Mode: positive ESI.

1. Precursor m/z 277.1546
70.0653   28 / 72.0810   23 / 86.0964   60 C5H12N+ / 107.0491   25 C7H7O+ / 120.0808   45 / 129.1021   13 / 136.0758   100 C8H10NO+ / 171.1127   18 C8H15N2O2+ / 249.1591   15 C14H21N2O2+ / 277.1538   31 precursor
Assignment: Level 3: C15H20N2O3 | [M+H]+ | Cyclo(Tyr-Leu) or isomer | CC(C)CC1NC(=O)C(Cc2ccc(O)cc2)NC1=O. Elutes at 2.1 min.

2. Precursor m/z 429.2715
70.0653   76 C4H8N+ / 72.0810   23 C4H10N+ / 86.0964   100 C5H12N+ / 120.0822   12 / 143.1178   12 C7H15N2O+ / 173.1284   17 C8H17N2O2+ / 215.1389   28 C10H19N2O3+ / 221.1282   19 C12H17N2O2+ / 229.1200   12 C13H15N3O+• / 229.1543   58 C11H21N2O3+
Assignment: Ion C20H37N4O6+, likely [M+H]+ of C20H36N4O6; structure open. Estimated probability 0.95. Elutes at 2.2 min.
Possible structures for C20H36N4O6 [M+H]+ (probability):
CCC(C)C(NC(=O)C1CCCN1C(=O)C(NC(=O)C(N)C(C)O)C(C)C)C(=O)O (in silico): 0.09
CC(C)CC(NC(=O)C1CCCN1C(=O)C(NC(=O)C(N)C(C)O)C(C)C)C(=O)O (in silico): 0.03
not listed: 0.88

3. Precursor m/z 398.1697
70.0653   12 C4H8N+ / 126.0219   6 / 187.1145   5 / 227.1177   100 C14H15N2O+ / 228.1209   19 / 255.1124   86 C15H15N2O2+ / 256.1153   17 / 283.1070   25 C16H15N2O3+ / 284.1102   6 / 398.1692   7 precursor
Assignment: Ion C21H24N3O5+, likely [M+H]+ of C21H23N3O5; structure open. Estimated probability 0.93. Elutes at 3.0 min.

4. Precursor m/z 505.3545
81.0699   47 C6H9+ / 95.0854   56 C7H11+ / 107.0855   51 C8H11+ / 109.1013   45 C8H13+ / 121.1011   44 C9H13+ / 126.0220   44 / 135.1169   53 C10H15+ / 161.1321   44 C12H17+ / 355.2624   100 / 373.2720   46
Assignment: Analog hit: Asiatic Acid | CC1CCC2(C(=O)O)CCC3(C)C(=CCC4C5(C)CC(O)C(O)C(C)(CO)C5CCC43C)C2C1C | [M+H-H2O]+ | delta +34.0055 | +H2O2. Ion formula C30H49O6+. The formula is firmer than the structure. Elutes at 4.5 min.

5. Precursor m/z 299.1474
69.0337   88 C4H5O+ / 83.0491   28 C5H7O+ / 85.0284   23 C4H5O2+ / 107.0855   58 C8H11+ / 111.0440   27 C6H7O2+ / 129.0547   51 C6H9O3+ / 135.0804   100 C9H11O+ / 147.0651   22 C6H11O4+ / 253.1944   29 / 255.2099   46
Assignment: Ion formula C15H23O6+; adduct and structure open. Another ion of the same compound would help confirm this. Estimated probability 0.90. Elutes at 4.9 min.

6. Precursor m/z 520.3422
60.0811   3 / 86.0964   12 C5H12N+ / 104.1069   16 C5H14NO+ / 124.9998   4 C2H6O4P+ / 184.0733   100 C5H15NO4P+ / 185.0768   6 / 520.3402   2 precursor
Assignment: LPC 18:2, C26H50NO7P, [M+H]+ (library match). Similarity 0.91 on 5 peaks. Elutes at 5.1 min.

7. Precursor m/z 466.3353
75.0264   100 C3H7S+ / 92.0527   31 C3H10NS+ / 104.1069   24 / 149.0960   13 / 184.0733   16 / 215.1789   12 C16H23+ / 339.2679   16 C24H35O+ / 430.3134   83 C27H44NOS+ / 431.3174   30 / 448.3232   12 C27H46NO2S+
Assignment: Level 3: related to the [M+H]+ ion of Met-HDCA, CSCCC(NC(=O)CCC(C)C1CCC2C3CC(O)C4CC(O)CCC4(C)C3CCC12C)C(=O)O, with -C2H2O2 (-58.0055 Da). So [M+H]+ of C27H47NO3S. Treat the relationship as a lead only. Elutes at 5.1 min.

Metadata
Sample origin: Mus musculus
Acquired on: Q-Exactive
Preparation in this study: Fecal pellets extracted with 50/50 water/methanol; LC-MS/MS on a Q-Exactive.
Sample: material: feces; genotype: LDLR knockout; medium: high-fat diet; dose: 4 weeks; extract: 50/50 water/methanol; cage: 10; time: collection 6; latitude and longitude as deposited: 32.84 N, 117.26 W; setting: In chamber; treatment: intermittent hypoxia (IHH)
Project: Mouse Fecal Metabolites
